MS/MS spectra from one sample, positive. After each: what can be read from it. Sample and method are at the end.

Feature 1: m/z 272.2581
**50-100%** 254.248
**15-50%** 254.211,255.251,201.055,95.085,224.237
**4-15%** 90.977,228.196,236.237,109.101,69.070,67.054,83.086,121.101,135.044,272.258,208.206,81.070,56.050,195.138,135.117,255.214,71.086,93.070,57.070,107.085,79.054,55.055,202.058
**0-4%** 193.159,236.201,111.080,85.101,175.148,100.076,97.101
Ion C16H34NO2+, likely [M+H]+ of C16H33NO2; structure open. Estimated probability 0.92. RT 263 s.
Peak assignments: m/z 55.055 C4H7+; m/z 56.050 C3H6N+; m/z 57.070 C4H9+; m/z 67.054 C5H7+; m/z 69.070 C5H9+; m/z 71.086 C5H11+; m/z 79.054 C6H7+; m/z 81.070 C6H9+; m/z 83.086 C6H11+; m/z 93.070 C7H9+; m/z 95.085 C7H11+; m/z 107.085 C8H11+; m/z 109.101 C8H13+; m/z 121.101 C9H13+; m/z 135.117 C10H15+; m/z 208.206 C14H26N+ (C2H8O2 lost); m/z 224.237 C15H30N+ (CH4O2 lost); m/z 228.196 C13H26NO2+ (C3H8 lost); m/z 236.237 C16H30N+ (2 H2O lost); m/z 254.248 C16H32NO+ (H2O lost); m/z 272.258 C16H34NO2+ (precursor)

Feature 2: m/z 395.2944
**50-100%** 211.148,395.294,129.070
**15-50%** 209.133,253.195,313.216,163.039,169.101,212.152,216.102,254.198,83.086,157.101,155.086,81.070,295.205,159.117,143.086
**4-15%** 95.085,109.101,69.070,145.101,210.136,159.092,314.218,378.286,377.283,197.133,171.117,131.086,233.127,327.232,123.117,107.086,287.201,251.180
The ion is C27H39O2+. Class: Steroids and steroid derivatives. May be an in-source fragment. Estimated probability 0.99. RT 240 s.
Peak assignments: m/z 69.070 C5H9+; m/z 81.070 C6H9+; m/z 83.086 C6H11+; m/z 95.085 C7H11+; m/z 107.086 C8H11+; m/z 109.101 C8H13+; m/z 123.117 C9H15+; m/z 129.070 C10H9+; m/z 131.086 C10H11+; m/z 143.086 C11H11+; m/z 145.101 C11H13+; m/z 155.086 C12H11+; m/z 157.101 C12H13+; m/z 159.117 C12H15+; m/z 169.101 C13H13+; m/z 171.117 C13H15+; m/z 197.133 C15H17+; m/z 209.133 C16H17+; m/z 211.148 C16H19+; m/z 251.180 C19H23+; m/z 253.195 C19H25+; m/z 287.201 C19H27O2+; m/z 295.205 C21H27O+; m/z 313.216 C21H29O2+ (C6H10 lost); m/z 327.232 C22H31O2+ (C5H8 lost); m/z 377.283 C27H37O+ (H2O lost); m/z 395.294 C27H39O2+ (precursor)

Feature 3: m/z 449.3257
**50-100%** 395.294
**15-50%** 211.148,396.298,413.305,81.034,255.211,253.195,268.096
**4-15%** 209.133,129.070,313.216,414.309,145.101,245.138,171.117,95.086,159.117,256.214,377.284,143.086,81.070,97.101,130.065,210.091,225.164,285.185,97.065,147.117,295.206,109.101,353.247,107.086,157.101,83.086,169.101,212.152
The ion is C27H45O5+. Class: Steroids and steroid derivatives. Estimated probability 0.98. RT 239 s.
Possible structures for C27H44O5 [M+H]+ (probability): CC(=CCCC(C)C1CCC2C3C(O)CC4CC(O)CCC4(C)C3CC(O)C12C)C(=O)O: 0.16; CC1CCC(C(C)C2CCC3C4C(O)CC5CC(O)CCC5(C)C4CC(O)C23C)OC1=O: 0.04; something else: 0.80
Peak assignments: m/z 81.034 C5H5O+; m/z 81.070 C6H9+; m/z 83.086 C6H11+; m/z 95.086 C7H11+; m/z 97.065 C6H9O+; m/z 97.101 C7H13+; m/z 107.086 C8H11+; m/z 109.101 C8H13+; m/z 129.070 C10H9+; m/z 143.086 C11H11+; m/z 145.101 C11H13+; m/z 147.117 C11H15+; m/z 157.101 C12H13+; m/z 159.117 C12H15+; m/z 169.101 C13H13+; m/z 171.117 C13H15+; m/z 209.133 C16H17+; m/z 211.148 C16H19+; m/z 225.164 C17H21+; m/z 245.138 C12H21O5+; m/z 255.211 C19H27+; m/z 353.247 C24H33O2+ (C3H12O3 lost); m/z 377.284 C27H37O+ (H8O4 lost); m/z 395.294 C27H39O2+ (3 H2O lost); m/z 413.305 C27H41O3+ (2 H2O lost)

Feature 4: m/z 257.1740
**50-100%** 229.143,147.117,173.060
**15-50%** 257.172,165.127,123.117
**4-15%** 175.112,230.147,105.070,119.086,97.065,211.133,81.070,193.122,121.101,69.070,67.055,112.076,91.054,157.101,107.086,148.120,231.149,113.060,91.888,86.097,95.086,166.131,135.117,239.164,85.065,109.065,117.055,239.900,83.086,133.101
Ion C14H25O4+, likely [M+H]+ of C14H24O4; structure open. Estimated probability 0.93. RT 237 s.
Peak assignments: m/z 67.055 C5H7+; m/z 69.070 C5H9+; m/z 81.070 C6H9+; m/z 83.086 C6H11+; m/z 85.065 C5H9O+; m/z 91.054 C7H7+; m/z 95.086 C7H11+; m/z 97.065 C6H9O+; m/z 105.070 C8H9+; m/z 107.086 C8H11+; m/z 109.065 C7H9O+; m/z 113.060 C6H9O2+; m/z 117.055 C5H9O3+; m/z 119.086 C9H11+; m/z 121.101 C9H13+; m/z 123.117 C9H15+; m/z 133.101 C10H13+; m/z 135.117 C10H15+; m/z 147.117 C11H15+; m/z 157.101 C12H13+; m/z 165.127 C11H17O+ (C3H8O3 lost); m/z 175.112 C12H15O+ (C2H10O3 lost); m/z 193.122 C12H17O2+ (C2H8O2 lost); m/z 211.133 C12H19O3+ (C2H6O lost); m/z 229.143 C12H21O4+ (C2H4 lost); m/z 239.164 C14H23O3+ (H2O lost); m/z 257.172 C14H25O4+ (precursor)

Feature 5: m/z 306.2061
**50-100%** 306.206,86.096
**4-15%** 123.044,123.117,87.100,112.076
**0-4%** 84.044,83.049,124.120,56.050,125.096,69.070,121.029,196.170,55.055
Ion C18H28NO3+, likely [M+H]+ of C18H27NO3; structure open. Class: Piperidines. Estimated probability 0.93. RT 252 s.
Possible structures for C18H27NO3 [M+H]+ (probability): O=C(CCCCCCc1ccc(O)c(O)c1)N1CCCCC1 (in silico): 0.23; something else: 0.77
Peak assignments: m/z 84.044 C4H6NO+; m/z 86.096 C5H12N+; m/z 112.076 C6H10NO+; m/z 123.044 C7H7O2+; m/z 123.117 C9H15+; m/z 306.206 C18H28NO3+ (precursor)

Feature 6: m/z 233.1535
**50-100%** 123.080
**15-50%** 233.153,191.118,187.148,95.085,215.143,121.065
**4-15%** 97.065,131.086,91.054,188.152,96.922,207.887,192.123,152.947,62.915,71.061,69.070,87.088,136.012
The ion is C15H21O2+. Estimated probability 1.00. RT 265 s.
Peak assignments: m/z 69.070 C5H9+; m/z 91.054 C7H7+; m/z 95.085 C7H11+; m/z 97.065 C6H9O+; m/z 121.065 C8H9O+; m/z 123.080 C8H11O+; m/z 131.086 C10H11+; m/z 187.148 C14H19+ (CH2O2 lost); m/z 215.143 C15H19O+ (H2O lost); m/z 233.153 C15H21O2+ (precursor)

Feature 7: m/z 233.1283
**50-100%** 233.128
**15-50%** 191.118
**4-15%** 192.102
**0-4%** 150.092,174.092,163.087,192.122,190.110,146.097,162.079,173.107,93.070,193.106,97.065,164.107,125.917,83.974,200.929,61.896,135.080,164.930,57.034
The ion is C13H17N2O2+. Estimated probability 1.00. RT 262 s.
Peak assignments: m/z 57.034 C3H5O+; m/z 93.070 C7H9+; m/z 97.065 C6H9O+; m/z 135.080 C9H11O+ (C4H6N2O lost); m/z 146.097 C10H12N+ (C3H5NO2 lost); m/z 150.092 C9H12NO+ (C4H5NO lost); m/z 163.087 C9H11N2O+ (C4H6O lost); m/z 164.107 C10H14NO+ (C3H3NO lost); m/z 173.107 C11H13N2+ (C2H4O2 lost); m/z 174.092 C11H12NO+ (C2H5NO lost); m/z 190.110 C11H14N2O+•; m/z 191.118 C11H15N2O+ (C2H2O lost); m/z 192.102 C11H14NO2+ (C2H3N lost); m/z 233.128 C13H17N2O2+ (precursor)

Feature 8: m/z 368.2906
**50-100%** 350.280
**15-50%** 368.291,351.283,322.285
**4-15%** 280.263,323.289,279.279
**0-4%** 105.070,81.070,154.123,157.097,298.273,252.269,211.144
Ion C20H38N3O3+, likely [M+H]+ of C20H37N3O3; structure open. Estimated probability 0.93. RT 258 s.
Peak assignments: m/z 279.279 C18H35N2+ (C2H3NO3 lost); m/z 280.263 C18H34NO+ (C2H4N2O2 lost); m/z 322.285 C19H36N3O+ (CH2O2 lost); m/z 350.280 C20H36N3O2+ (H2O lost); m/z 368.291 C20H38N3O3+ (precursor)

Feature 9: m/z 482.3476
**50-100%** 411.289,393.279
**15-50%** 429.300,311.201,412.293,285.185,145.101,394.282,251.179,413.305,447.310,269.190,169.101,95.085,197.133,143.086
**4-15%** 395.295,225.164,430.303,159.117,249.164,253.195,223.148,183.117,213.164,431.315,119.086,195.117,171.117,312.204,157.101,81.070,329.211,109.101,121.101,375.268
Ion C27H48NO6+, likely [M+NH4]+ of C27H44O6; structure open. Class: Steroids and steroid derivatives. Estimated probability 0.95. RT 244 s.
Peak assignments: m/z 81.070 C6H9+; m/z 95.085 C7H11+; m/z 109.101 C8H13+; m/z 119.086 C9H11+; m/z 121.101 C9H13+; m/z 143.086 C11H11+; m/z 145.101 C11H13+; m/z 157.101 C12H13+; m/z 159.117 C12H15+; m/z 169.101 C13H13+; m/z 171.117 C13H15+; m/z 183.117 C14H15+; m/z 195.117 C15H15+; m/z 197.133 C15H17+; m/z 213.164 C16H21+; m/z 223.148 C17H19+; m/z 225.164 C17H21+; m/z 249.164 C19H21+; m/z 251.179 C19H23+; m/z 253.195 C19H25+; m/z 393.279 C27H37O2+ (H11NO4 lost); m/z 411.289 C27H39O3+ (H9NO3 lost); m/z 429.300 C27H41O4+ (2 H2O + NH3 lost); m/z 447.310 C27H43O5+ (H2O + NH3 lost)

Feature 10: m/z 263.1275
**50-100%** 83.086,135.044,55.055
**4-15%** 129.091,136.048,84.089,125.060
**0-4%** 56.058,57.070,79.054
The ion is C15H19O4+. Estimated probability 1.00. RT 255 s.
Possible structures for C15H20O5 [M+H-H2O]+ (probability): 3-(4-carboxy-4-methylpentoxy)-4-methylbenzoic acid, Cc1ccc(C(=O)O)cc1OCCCC(C)(C)C(=O)O: 0.43; something else: 0.57
Peak assignments: m/z 55.055 C4H7+; m/z 83.086 C6H11+; m/z 125.060 C7H9O2+; m/z 129.091 C7H13O2+; m/z 135.044 C8H7O2+

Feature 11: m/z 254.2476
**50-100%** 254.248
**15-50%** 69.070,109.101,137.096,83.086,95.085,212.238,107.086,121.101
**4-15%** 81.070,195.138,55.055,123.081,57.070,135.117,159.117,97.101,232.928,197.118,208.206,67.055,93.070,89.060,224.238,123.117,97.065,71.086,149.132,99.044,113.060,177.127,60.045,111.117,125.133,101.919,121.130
The ion is C16H32NO+. Estimated probability 0.99. RT 263 s.
Peak assignments: m/z 55.055 C4H7+; m/z 57.070 C4H9+; m/z 60.045 C2H6NO+; m/z 67.055 C5H7+; m/z 69.070 C5H9+; m/z 71.086 C5H11+; m/z 81.070 C6H9+; m/z 83.086 C6H11+; m/z 93.070 C7H9+; m/z 95.085 C7H11+; m/z 97.065 C6H9O+; m/z 97.101 C7H13+; m/z 107.086 C8H11+; m/z 109.101 C8H13+; m/z 111.117 C8H15+; m/z 121.101 C9H13+; m/z 123.081 C8H11O+; m/z 123.117 C9H15+; m/z 125.133 C9H17+; m/z 135.117 C10H15+; m/z 137.096 C9H13O+; m/z 208.206 C14H26N+ (C2H6O lost); m/z 212.238 C14H30N+ (C2H2O lost); m/z 224.238 C15H30N+ (CH2O lost); m/z 254.248 C16H32NO+ (precursor)

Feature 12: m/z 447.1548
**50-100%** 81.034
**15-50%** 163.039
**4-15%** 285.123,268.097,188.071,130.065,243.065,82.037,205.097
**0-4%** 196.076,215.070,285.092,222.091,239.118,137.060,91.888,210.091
Ion C25H23N2O6+, likely [M+H]+ of C25H22N2O6; structure open. Class: Carboxylic acids and derivatives. Estimated probability 0.97. RT 233 s.
Possible structures for C25H22N2O6 [M+H]+ (probability): O=C(O)C(Cc1c[nH]c2ccccc12)N(Cc1ccco1)C(=O)C=Cc1ccc(O)c(O)c1 (in silico): 0.22; something else: 0.78
Peak assignments: m/z 81.034 C5H5O+; m/z 130.065 C9H8N+; m/z 163.039 C9H7O3+; m/z 188.071 C11H10NO2+; m/z 205.097 C11H13N2O2+; m/z 243.065 C14H11O4+; m/z 268.097 C16H14NO3+; m/z 285.123 C16H17N2O3+

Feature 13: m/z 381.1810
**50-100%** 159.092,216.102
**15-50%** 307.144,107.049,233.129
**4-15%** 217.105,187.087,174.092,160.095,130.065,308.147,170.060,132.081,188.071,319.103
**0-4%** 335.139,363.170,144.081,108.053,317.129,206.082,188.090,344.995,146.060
Ion C22H25N2O4+, likely [M+H]+ of C22H24N2O4; structure open. Class: Carboxylic acids and derivatives. Estimated probability 0.86. RT 246 s.
Possible structures for C22H24N2O4 [M+H]+ (probability): CCOC(=O)C(Cc1c[nH]c2ccccc12)NC(=O)CCc1ccc(O)cc1 (in silico): 0.24; something else: 0.76
Peak assignments: m/z 107.049 C7H7O+; m/z 130.065 C9H8N+; m/z 132.081 C9H10N+; m/z 159.092 C10H11N2+; m/z 170.060 C11H8NO+; m/z 174.092 C11H12NO+; m/z 187.087 C11H11N2O+; m/z 188.071 C11H10NO2+; m/z 216.102 C13H14NO2+; m/z 233.129 C13H17N2O2+; m/z 307.144 C19H19N2O2+ (C3H6O2 lost)

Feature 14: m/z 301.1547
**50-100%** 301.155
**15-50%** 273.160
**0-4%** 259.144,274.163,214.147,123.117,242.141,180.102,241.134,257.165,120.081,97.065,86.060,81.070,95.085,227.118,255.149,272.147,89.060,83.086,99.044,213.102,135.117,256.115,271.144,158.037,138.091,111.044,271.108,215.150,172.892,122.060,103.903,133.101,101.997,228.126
The ion is C17H21N2O3+. Estimated probability 0.94. RT 231 s.
Peak assignments: m/z 81.070 C6H9+; m/z 86.060 C4H8NO+; m/z 95.085 C7H11+; m/z 97.065 C6H9O+; m/z 120.081 C8H10N+; m/z 123.117 C9H15+; m/z 180.102 C10H14NO2+; m/z 214.147 C14H18N2+•; m/z 227.118 C14H15N2O+ (C3H6O2 lost); m/z 241.134 C15H17N2O+ (C2H4O2 lost); m/z 242.141 C15H18N2O+•; m/z 255.149 C16H19N2O+ (CH2O2 lost); m/z 257.165 C16H21N2O+ (CO2 lost); m/z 259.144 C15H19N2O2+ (C2H2O lost); m/z 273.160 C16H21N2O2+ (CO lost); m/z 301.155 C17H21N2O3+ (precursor)

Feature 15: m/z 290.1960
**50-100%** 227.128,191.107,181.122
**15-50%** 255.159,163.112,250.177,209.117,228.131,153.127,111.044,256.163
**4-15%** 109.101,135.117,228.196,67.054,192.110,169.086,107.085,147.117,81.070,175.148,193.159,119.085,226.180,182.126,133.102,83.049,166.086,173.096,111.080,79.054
Ion C14H28NO5+, likely [M+NH4]+ of C14H24O5; structure open. Estimated probability 0.96. RT 252 s.
Peak assignments: m/z 67.054 C5H7+; m/z 79.054 C6H7+; m/z 81.070 C6H9+; m/z 83.049 C5H7O+; m/z 107.085 C8H11+; m/z 109.101 C8H13+; m/z 111.044 C6H7O2+; m/z 111.080 C7H11O+; m/z 119.085 C9H11+; m/z 133.102 C10H13+; m/z 135.117 C10H15+; m/z 147.117 C11H15+; m/z 153.127 C10H17O+; m/z 163.112 C11H15O+; m/z 173.096 C12H13O+; m/z 175.148 C13H19+; m/z 181.122 C11H17O2+; m/z 191.107 C12H15O2+ (C2H13NO3 lost); m/z 193.159 C13H21O+ (CH7NO4 lost); m/z 209.117 C12H17O3+ (C2H11NO2 lost); m/z 226.180 C13H24NO2+ (CH2O2 + H2O lost); m/z 227.128 C12H19O4+ (C2H9NO lost); m/z 228.196 C13H26NO2+ (CH2O3 lost); m/z 255.159 C14H23O4+ (H2O + NH3 lost)

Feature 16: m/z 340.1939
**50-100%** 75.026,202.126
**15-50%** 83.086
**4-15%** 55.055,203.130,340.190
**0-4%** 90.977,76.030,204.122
Ion C18H30NO3S+, likely [M+H]+ of C18H29NO3S; structure open. Class: Phenol ethers. Estimated probability 0.99. RT 262 s.
Peak assignments: m/z 55.055 C4H7+; m/z 75.026 C3H7S+; m/z 83.086 C6H11+; m/z 202.126 C10H20NOS+; m/z 340.190 C18H30NO3S+ (precursor)

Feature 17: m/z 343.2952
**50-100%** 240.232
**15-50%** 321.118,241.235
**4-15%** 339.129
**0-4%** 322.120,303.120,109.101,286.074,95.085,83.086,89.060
The ion is C19H39N2O3+. Estimated probability 1.00. RT 254 s.
Peak assignments: m/z 240.232 C15H30NO+

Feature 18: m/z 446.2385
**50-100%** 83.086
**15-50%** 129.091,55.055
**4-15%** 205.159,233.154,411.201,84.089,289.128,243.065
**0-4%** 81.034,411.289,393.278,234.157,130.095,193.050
Ion C21H36NO9+, likely [M+NH4]+ of C21H32O9; structure open. Estimated probability 0.95. RT 244 s.
Peak assignments: m/z 55.055 C4H7+; m/z 83.086 C6H11+; m/z 129.091 C7H13O2+; m/z 205.159 C14H21O+; m/z 233.154 C15H21O2+; m/z 243.065 C14H11O4+; m/z 289.128 C13H21O7+; m/z 411.201 C21H31O8+ (H2O + NH3 lost)

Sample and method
Organism or sample type: Homo sapiens
Instrument: Q Exactive
Preparation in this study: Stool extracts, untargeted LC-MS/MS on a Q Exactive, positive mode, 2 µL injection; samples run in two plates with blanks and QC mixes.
Material: stool
Clinical group: schizophrenia
Method: positive mode, Q Exactive
Dataset: Schizophrenia and aging study
Accession: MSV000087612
